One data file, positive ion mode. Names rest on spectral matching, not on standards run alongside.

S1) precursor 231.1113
large, 50-100%: 143.072
medium, 15-50%: 79.054,115.054 [C9H7+],130.065 [C9H8N+],131.085,156.080 [C11H10N+ loss of C2H5NO2],158.094 [C11H12N+ loss of C2H3NO2],167.072,168.079 [C12H10N+ loss of CH5NO2]
small, 0-15%: 43.054,77.037 [C6H5+],91.055 [C7H7+],111.042,142.061
Interpretation: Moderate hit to Tetrahydroharman-3-carboxylic acid, CC1NC(C(=O)O)Cc2c1[nH]c1ccccc21; C13H14N2O2 as [M+H]+. The formula is firmer than the structure. Retention 1.1 min.

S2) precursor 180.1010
large, 50-100%: 180.101 [C10H14NO2+ precursor]
medium, 15-50%: 133.052,134.095 [C9H12N+ loss of CH2O2],162.091 [C10H12NO+ loss of H2O]
small, 0-15%: 67.015,81.033 [C5H5O+ loss of C5H9NO],105.068 [C8H9+ loss of C2H5NO2],106.063 [C7H8N+ loss of C3H6O2],117.070 [C9H9+ loss of CH5NO2],119.072,120.080 [C8H10N+ loss of C2H4O2],138.052,144.081 [C10H10N+ loss of 2 H2O],147.068
Interpretation: Likely formula C10H13NO2 ([M+H]+, ion C10H14NO2+). Retention 0.6 min.

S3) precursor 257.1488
large, 50-100%: 100.075 [C5H10NO+]
medium, 15-50%: 69.070 [C5H9+],82.065 [C5H8N+],86.096 [C5H12N+],100.112 [C6H14N+],110.096 [C7H12N+],173.058
small, 0-15%: 80.049 [C5H6N+],97.081,113.964,128.107 [C7H14NO+],201.052,229.048,229.154 [C11H21N2O3+ loss of CO]
Interpretation: Likely formula C12H20N2O4 ([M+H]+, ion C12H21N2O4+). Retention 0.6 min.

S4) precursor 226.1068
large, 50-100%: 180.101 [C10H14NO2+ loss of CH2O2],208.096 [C11H14NO3+ loss of H2O]
medium, 15-50%: 101.059 [C5H9O2+],108.044 [C6H6NO+]
small, 0-15%: 70.064 [C4H8N+],83.050 [C5H7O+],97.966,120.080 [C8H10N+],122.058 [C7H8NO+],150.090 [C9H12NO+ loss of C2H4O3],162.089,190.082,191.963,226.108 [C11H16NO4+ precursor]
Interpretation: Likely formula C11H15NO4 ([M+H]+, ion C11H16NO4+). Retention 1.3 min.
Ranked candidates for C11H15NO4 [M+H]+: 5-[2-formyl-5-(hydroxymethyl)pyrrol-1-yl]pentanoic acid, O=Cc1ccc(CO)n1CCCCC(=O)O (in silico), p=0.11; other, p=0.89

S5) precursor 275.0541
large, 50-100%: 275.055 [C14H11O6+ precursor]
medium, 15-50%: 191.069 [C11H11O3+ loss of C3O3],219.065 [C12H11O4+ loss of C2O2],231.065 [C13H11O4+ loss of CO2],247.060 [C13H11O5+ loss of CO],257.044 [C14H9O5+ loss of H2O]
small, 0-15%: 69.033 [C4H5O+],173.059 [C11H9O2+],175.074 [C11H11O2+ loss of C3O4],193.048,201.054 [C12H9O3+ loss of C2H2O3],203.069 [C12H11O3+ loss of C2O3],213.054 [C13H9O3+ loss of CH2O3],229.049 [C13H9O4+ loss of CH2O2]
Interpretation: Likely formula C14H10O6 ([M+H]+, ion C14H11O6+). Retention 1.6 min.
Ranked candidates for C14H10O6 [M+H]+: 3,4,8,9-tetrahydroxy-1-methylbenzo[c]chromen-6-one, Cc1cc(O)c(O)c2oc(=O)c3cc(O)c(O)cc3c12, p=0.06; 3,4,9,10-tetrahydroxy-8-methylbenzo[c]chromen-6-one, Cc1cc2c(=O)oc3c(O)c(O)ccc3c2c(O)c1O, p=0.04; 1,2,3-trihydroxy-6-methoxyxanthen-9-one, COc1ccc2c(=O)c3c(O)c(O)c(O)cc3oc2c1, p=0.04; other, p=0.86

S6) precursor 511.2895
large, 50-100%: 72.081 [C4H10N+],120.080 [C8H10N+]
medium, 15-50%: 219.148 [C13H19N2O+]
small, 0-15%: 166.085 [C9H12NO2+],171.149 [C9H19N2O+]
Interpretation: Composition C28H39N4O5+; not identified further. Retention 2.6 min.

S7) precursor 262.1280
large, 50-100%: 71.049 [C4H7O+],113.059 [C6H9O2+],150.076 [C5H12NO4+]
medium, 15-50%: 44.048 [C2H6N+],70.064 [C4H8N+],86.060 [C4H8NO+],95.049 [C6H7O+],102.054 [C4H8NO2+],104.068 [C4H10NO2+],114.053 [C5H8NO2+],190.034 [C6H8NO6+ loss of C5H12],262.130 [C11H20NO6+ precursor]
small, 0-15%: 41.037 [C3H5+],117.054 [C5H9O3+]
Interpretation: Likely formula C11H19NO6 ([M+H]+, ion C11H20NO6+). Retention 0.6 min.
Ranked candidates for C11H19NO6 [M+H]+: CC(=CC(=O)N(O)CCCC(O)C(=O)O)CCO (in silico), p=0.16; other, p=0.84

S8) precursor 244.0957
large, 50-100%: 96.043 [C5H6NO+],103.053 [C8H7+],107.048 [C7H7O+]
medium, 15-50%: 131.048 [C9H7O+]
small, 0-15%: 79.053 [C6H7+],84.080,97.020,98.096,149.057,161.971,190.071,202.003,215.017,244.093
Interpretation: Composition C14H14NO3+; not identified further. Retention 1.1 min.
Ranked candidates for C14H14NO3 [M]+: 2-(3-hydroxypyridin-1-ium-1-yl)-3-phenylpropanoate, O=C(O)C(Cc1ccccc1)[n+]1cccc(O)c1, p=0.30; other, p=0.70

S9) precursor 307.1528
large, 50-100%: 289.142 [C17H21O4+ loss of H2O]
medium, 15-50%: 175.038 [C10H7O3+],271.132 [C17H19O3+ loss of 2 H2O]
small, 0-15%: 187.039,189.052,201.052,261.147
Interpretation: Likely formula C17H22O5 ([M+H]+, ion C17H23O5+). Retention 2.6 min.

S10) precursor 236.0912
large, 50-100%: 146.097 [C10H12N+ loss of C2H2O4],172.075 [C11H10NO+ loss of CH2O2 + H2O],200.069 [C12H10NO2+ loss of 2 H2O],236.093 [C12H14NO4+ precursor]
medium, 15-50%: 42.032 [C2H4N+],91.052 [C7H7+],131.073,146.058,158.058 [C10H8NO+ loss of C2H6O3],162.091 [C10H12NO+ loss of C2H2O3],174.052,174.090 [C11H12NO+ loss of CH2O3],190.086 [C11H12NO2+ loss of CH2O2],218.082 [C12H12NO3+ loss of H2O]
Interpretation: Likely formula C12H13NO4 ([M+H]+, ion C12H14NO4+). Retention 0.6 min.
Ranked candidates for C12H13NO4 [M+H]+: O=C1C=C2C3C4ON5C3CCC5C2(CC4O)O1, p=0.43; O=C1C=C2C=CC(O)CC2(C2CCC=[N+]2[O-])O1, p=0.07; 8-hydroxy-4-(1-hydroxyethyl)quinoline-2-carboxylic acid, CC(O)c1cc(C(=O)O)nc2c1C=CCC2O, p=0.03; other, p=0.47

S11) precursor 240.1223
large, 50-100%: 108.044 [C6H6NO+]
medium, 15-50%: 69.070 [C5H9+]
small, 0-15%: 41.038,55.016,73.027 [C3H5O2+],85.063,104.959,126.053 [C6H8NO2+],147.043 [C9H7O2+ loss of C3H11NO2],152.899,166.048 [C8H8NO3+ loss of C4H10O],180.067 [C9H10NO3+ loss of C3H8O],183.984,222.114 [C12H16NO3+ loss of H2O]
Interpretation: Composition C12H18NO4+; not identified further. Retention 0.7 min.

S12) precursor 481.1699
large, 50-100%: 191.081 [C10H11N2O2+],401.159,446.158,481.170 [C24H25N4O7+ precursor]
medium, 15-50%: 183.090 [C12H11N2+],186.078,211.086 [C13H11N2O+],445.150 [C24H21N4O5+ loss of 2 H2O],463.159 [C24H23N4O6+ loss of H2O]
small, 0-15%: 199.086 [C12H11N2O+],330.121 [C20H16N3O2+],355.151,357.132,383.149
Interpretation: Likely formula C24H24N4O7 ([M+H]+, ion C24H25N4O7+). Retention 2.5 min.
Ranked candidates for C24H24N4O7 [M+H]+: CC(O)c1nc2ccccc2c(=O)n1C(CC1(O)c2ccccc2N2C(=O)C(C)N(O)C21)C(=O)O (in silico), p=0.10; other, p=0.90

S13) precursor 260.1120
large, 50-100%: 112.039 [C5H6NO2+],113.059 [C6H9O2+]
medium, 15-50%: 41.038 [C3H5+],69.033 [C4H5O+],71.049 [C4H7O+],95.049 [C6H7O+],128.070 [C6H10NO2+],130.050 [C5H8NO3+]
small, 0-15%: 43.054 [C3H7+],67.053 [C5H7+],83.048 [C5H7O+],123.043 [C7H7O2+],124.065,242.102 [C11H16NO5+ loss of H2O]
Interpretation: Tentative composition C11H18NO6+. Retention 0.6 min.

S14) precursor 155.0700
large, 50-100%: 81.069 [C6H9+ loss of C2H2O3],85.064 [C5H9O+ loss of C3H2O2],109.064 [C7H9O+ loss of CH2O2]
medium, 15-50%: 57.033 [C3H5O+ loss of C5H6O2],127.074 [C7H11O2+ loss of CO]
small, 0-15%: 43.017 [C2H3O+],43.054 [C3H7+],53.039 [C4H5+],71.049 [C4H7O+ loss of C4H4O2],72.937,95.049 [C6H7O+ loss of C2H4O2],117.065,128.040,137.059 [C8H9O2+ loss of H2O]
Interpretation: Composition C8H11O3+; not identified further. Retention 1.1 min.

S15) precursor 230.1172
large, 50-100%: 184.110 [C13H14N+ loss of CH2O2],212.107 [C14H14NO+ loss of H2O]
medium, 15-50%: 105.069 [C8H9+],117.069 [C9H9+],172.110 [C12H14N+ loss of C2H2O2],202.123 [C13H16NO+ loss of CO],230.117 [C14H16NO2+ precursor]
small, 0-15%: 155.084,200.106 [C13H14NO+ loss of CH2O],202.229,212.757
Interpretation: Likely formula C14H15NO2 ([M+H]+, ion C14H16NO2+). Retention 2.4 min.
Ranked candidates for C14H15NO2 [M+H]+: Ganodine, O=Cc1ccc(CO)n1CCc1ccccc1, p=0.30; O=C(CO)c1cccn1CCc1ccccc1 (in silico), p=0.06; other, p=0.64

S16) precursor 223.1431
large, 50-100%: 94.065 [C6H8N+],120.081 [C8H10N+]
medium, 15-50%: 70.065 [C4H8N+],96.080 [C6H10N+],98.059 [C5H8NO+],116.070 [C5H10NO2+],122.096 [C8H12N+],124.075 [C7H10NO+ loss of C5H9NO],142.085 [C7H12NO2+ loss of C5H7N]
small, 0-15%: 85.028 [C4H5O2+],87.044 [C4H7O2+],131.061,135.008,136.930
Interpretation: Composition C12H19N2O2+; not identified further. Retention 0.8 min.

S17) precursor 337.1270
large, 50-100%: 319.117 [C17H19O6+ loss of H2O],337.128 [C17H21O7+ precursor]
medium, 15-50%: 301.106 [C17H17O5+ loss of 2 H2O]
small, 0-15%: 273.109,283.096
Interpretation: Likely formula C17H20O7 ([M+H]+, ion C17H21O7+). Retention 2.1 min.

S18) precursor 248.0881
large, 50-100%: 77.037,81.960,98.058,148.076 [C9H10NO+],160.896
medium, 15-50%: 103.055 [C8H7+],171.012,205.070
small, 0-15%: 126.957,133.158,190.124
Interpretation: Likely formula C11H15NO4 ([M+Na]+, ion C11H15NNaO4+). Another ion of the same compound would help confirm this. Retention 1.4 min.

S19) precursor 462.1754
large, 50-100%: 199.086 [C12H11N2O+]
medium, 15-50%: 228.077 [C12H10N3O2+]
small, 0-15%: 171.091 [C11H11N2+],240.078,426.153 [C24H20N5O3+ loss of 2 H2O]
Interpretation: Likely formula C24H23N5O5 ([M+H]+, ion C24H24N5O5+). Likely class: Diazanaphthalenes. Retention 2.4 min.
Ranked candidates for C24H23N5O5 [M+H]+: 3-hydroxyfumiquinazoline a, CC1NC2N(C1=O)c1ccccc1C2(O)CC1C(=O)NC(C)(O)c2nc3ccccc3c(=O)n21, p=0.17; other, p=0.83

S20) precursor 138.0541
large, 50-100%: 92.048 [C6H6N+ loss of CH2O2],120.043 [C7H6NO+ loss of H2O]
medium, 15-50%: 65.038 [C5H5+ loss of C2H3NO2]
small, 0-15%: 55.933,64.977,81.937
Interpretation: Composition C7H8NO2+; not identified further. Likely class: Benzene and substituted derivatives. Retention 1.2 min.

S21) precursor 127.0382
large, 50-100%: 127.038 [C6H7O3+ precursor]
medium, 15-50%: 43.017 [C2H3O+ loss of C4H4O2],53.038 [C4H5+ loss of C2H2O3],109.028 [C6H5O2+ loss of H2O]
small, 0-15%: 54.947,55.017 [C3H3O+ loss of C3H4O2],55.933,57.034 [C3H5O+ loss of C3H2O2],67.935,68.997 [C3HO2+ loss of C3H6O],71.013 [C3H3O2+ loss of C3H4O],81.032 [C5H5O+ loss of CH2O2],87.005,112.017
Interpretation: Composition C6H7O3+; not identified further. Likely class: Pyrans. Retention 0.8 min.

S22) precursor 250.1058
large, 50-100%: 250.106 [C13H16NO4+ precursor]
medium, 15-50%: 188.069 [C11H10NO2+ loss of C2H6O2],232.096 [C13H14NO3+ loss of H2O]
small, 0-15%: 45.033 [C2H5O+],70.028 [C3H4NO+],84.080 [C5H10N+],94.028 [C5H4NO+],122.023 [C6H4NO2+],136.061 [C4H10NO4+],159.068,160.073,190.930,202.086 [C12H12NO2+ loss of CH4O2],206.081 [C11H12NO3+ loss of C2H4O]
Interpretation: Likely formula C13H15NO4 ([M+H]+, ion C13H16NO4+). Retention 0.6 min.

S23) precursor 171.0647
large, 50-100%: 43.017 [C2H3O+]
medium, 15-50%: 41.037 [C3H5+],44.025,52.030,53.038 [C4H5+],55.017 [C3H3O+],69.033 [C4H5O+],81.033 [C5H5O+ loss of C3H6O3]
small, 0-15%: 58.004,67.018 [C4H3O+],80.024,97.028 [C5H5O2+ loss of C3H6O2],125.023 [C6H5O3+ loss of C2H6O],155.032 [C7H7O4+ loss of CH4]
Interpretation: Likely formula C8H10O4 ([M+H]+, ion C8H11O4+). Retention 1.1 min.
Ranked candidates for C8H10O4 [M+H]+: 2,3-dimethoxy-6-methylpyran-4-one, COc1oc(C)cc(=O)c1OC, p=0.23; COc1c(CO)oc(C)cc1=O (in silico), p=0.04; other, p=0.73

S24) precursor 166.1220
large, 50-100%: 121.064 [C8H9O+ loss of C2H7N]
medium, 15-50%: 166.122 [C10H16NO+ precursor]
small, 0-15%: 46.064 [C2H8N+],51.023,84.958,120.080 [C8H10N+ loss of C2H6O]
Interpretation: Composition C10H16NO+; not identified further. Retention 0.5 min.

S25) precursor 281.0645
large, 50-100%: 263.054 [C13H11O6+ loss of H2O]
medium, 15-50%: 217.048 [C12H9O4+ loss of CH2O2 + H2O],245.044 [C13H9O5+ loss of 2 H2O]
small, 0-15%: 64.999,70.036,79.053,96.045,149.060 [C9H9O2+],171.041,173.022,175.038 [C10H7O3+],189.053,201.053 [C12H9O3+ loss of CH4O4],235.057
Interpretation: Likely formula C13H12O7 ([M+H]+, ion C13H13O7+). Retention 1.0 min.

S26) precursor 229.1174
large, 50-100%: 211.107 [C10H15N2O3+ loss of H2O]
medium, 15-50%: 141.102 [C7H13N2O+ loss of C3H4O3],229.118 [C10H17N2O4+ precursor]
small, 0-15%: 85.037,96.080 [C6H10N+],113.032,140.107 [C8H14NO+ loss of C2H3NO3],156.102 [C8H14NO2+ loss of C2H3NO2],157.977,158.115,169.096 [C8H13N2O2+ loss of C2H4O2],183.113 [C9H15N2O2+ loss of CH2O2],210.987,212.092 [C10H14NO4+ loss of NH3]
Interpretation: Likely formula C10H16N2O4 ([M+H]+, ion C10H17N2O4+). Likely class: Carboxylic acids and derivatives. Retention 0.7 min.
Ranked candidates for C10H16N2O4 [M+H]+: CC(C)CC1NC(=O)C(CC(=O)O)NC1=O, p=0.43; 2-(5-butan-2-yl-3,6-dioxopiperazin-2-yl)acetic acid, CCC(C)C1NC(=O)C(CC(=O)O)NC1=O (in silico), p=0.03; other, p=0.54

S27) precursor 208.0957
large, 50-100%: 55.054 [C4H7+],84.960,108.044 [C6H6NO+]
medium, 15-50%: 80.048 [C5H6N+],94.064 [C6H8N+],120.081 [C8H10N+ loss of C3H4O3],122.059 [C7H8NO+ loss of C4H6O2],148.075 [C9H10NO+ loss of C2H4O2],190.086 [C11H12NO2+ loss of H2O],208.096 [C11H14NO3+ precursor]
small, 0-15%: 83.047 [C5H7O+],101.058 [C5H9O2+],106.066 [C7H8N+],162.090 [C10H12NO+ loss of CH2O2]
Interpretation: Composition C11H14NO3+; not identified further. Retention 1.3 min.
Ranked candidates for C11H15NO4 [M+H-H2O]+: 5-[2-formyl-5-(hydroxymethyl)pyrrol-1-yl]pentanoic acid, O=Cc1ccc(CO)n1CCCCC(=O)O (in silico), p=0.10; other, p=0.90

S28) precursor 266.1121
large, 50-100%: 68.049 [C4H6N+],70.065 [C4H8N+],78.033 [C5H4N+],95.060 [C5H7N2+]
medium, 15-50%: 71.049 [C4H7O+],81.033 [C5H5O+],96.067,106.030 [C6H4NO+],164.081 [C8H10N3O+],177.089
small, 0-15%: 80.048 [C5H6N+],81.051,133.038 [C7H5N2O+],190.096 [C10H12N3O+ loss of C2H4O3]
Interpretation: Likely formula C12H15N3O4 ([M+H]+, ion C12H16N3O4+). Retention 0.8 min.
Ranked candidates for C12H15N3O4 [M+H]+: CC#Cc1cn(C2CC(O)C(CO)O2)c(=O)nc1N, p=0.10; other, p=0.90

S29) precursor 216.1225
large, 50-100%: 142.049 [C6H8NO3+ loss of C4H10O],198.112 [C10H16NO3+ loss of H2O]
medium, 15-50%: 84.044 [C4H6NO+],114.053 [C5H8NO2+],130.050 [C5H8NO3+ loss of C5H10O],216.123 [C10H18NO4+ precursor]
small, 0-15%: 68.047,125.023,142.139,160.076,170.026,170.044,198.064,207.045
Interpretation: Likely formula C10H17NO4 ([M+H]+, ion C10H18NO4+). Retention 0.6 min.
Ranked candidates for C10H17NO4 [M+H]+: CC(C)(O)CCN1C(=O)CCC1C(=O)O, p=0.24; 1-(5-hydroxypentyl)-5-oxopyrrolidine-2-carboxylic acid, O=C(O)C1CCC(=O)N1CCCCCO, p=0.06; other, p=0.70

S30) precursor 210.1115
large, 50-100%: 96.044 [C5H6NO+]
medium, 15-50%: 69.069 [C5H9+],210.112 [C11H16NO3+ precursor]
small, 0-15%: 55.053,73.028 [C3H5O2+],73.064 [C4H9O+],101.058 [C5H9O2+],110.061,136.098,136.930,164.107 [C10H14NO+ loss of CH2O2],192.062,192.101 [C11H14NO2+ loss of H2O],193.009
Interpretation: Tentative composition C11H16NO3+. Retention 0.8 min.
Ranked candidates for C11H15NO3 [M+H]+: 6-(4-oxo-1-pyridinyl)hexanoic acid, O=C(O)CCCCCn1ccc(=O)cc1, p=0.11; 6-pyridin-3-yloxyhexanoic acid, O=C(O)CCCCCOc1cccnc1, p=0.05; other, p=0.84

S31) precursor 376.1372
large, 50-100%: 225.091 [C15H13O2+],295.095 [C18H15O4+ loss of CH7NO3],323.089 [C19H15O5+ loss of 2 H2O + NH3],359.112 [C19H19O7+ loss of NH3]
medium, 15-50%: 102.054,269.114 [C17H17O3+],288.096,297.113 [C18H17O4+ loss of CH5NO3],341.099 [C19H17O6+ loss of H2O + NH3],376.141 [C19H22NO7+ precursor]
small, 0-15%: 43.017 [C2H3O+],170.063,199.073 [C13H11O2+],253.082
Interpretation: Composition C19H22NO7+; not identified further. Retention 1.1 min.

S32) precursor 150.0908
large, 50-100%: 41.038 [C3H5+],53.038 [C4H5+ loss of C5H7NO],108.045 [C6H6NO+ loss of C3H6]
medium, 15-50%: 51.940,62.934,62.981,67.935,77.038 [C6H5+ loss of C3H7NO],80.050 [C5H6N+ loss of C4H6O],89.038 [C7H5+ loss of C2H7NO],106.063,109.052,117.057,120.046
Interpretation: Composition C9H12NO+; not identified further. Retention 0.7 min.

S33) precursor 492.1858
large, 50-100%: 229.096 [C13H13N2O2+],456.166 [C25H22N5O4+ loss of 2 H2O],474.176 [C25H24N5O5+ loss of H2O]
medium, 15-50%: 492.187 [C25H26N5O6+ precursor]
small, 0-15%: 183.089,228.075 [C12H10N3O2+],423.098,457.170
Interpretation: Likely formula C25H25N5O6 ([M+H]+, ion C25H26N5O6+). Likely class: Diazanaphthalenes. Retention 2.5 min.
Ranked candidates for C25H25N5O6 [M+H]+: CC1(CO)NC2N(C1=O)c1ccccc1C2(O)CC1C(=O)NC(C)(O)c2nc3ccccc3c(=O)n21 (in silico), p=0.11; other, p=0.89

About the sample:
Sample origin: Penicillium atrosanguineum
Mass spectrometer: 6545 Q-TOF LC/MS
Genotype: wild type
Medium: MEA-OX
Time: 11 days
Strain: 34669
Extract: methanol 1:1
Project: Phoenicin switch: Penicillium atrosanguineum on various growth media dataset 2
Keywords: Penicillium, phoenicin
MassIVE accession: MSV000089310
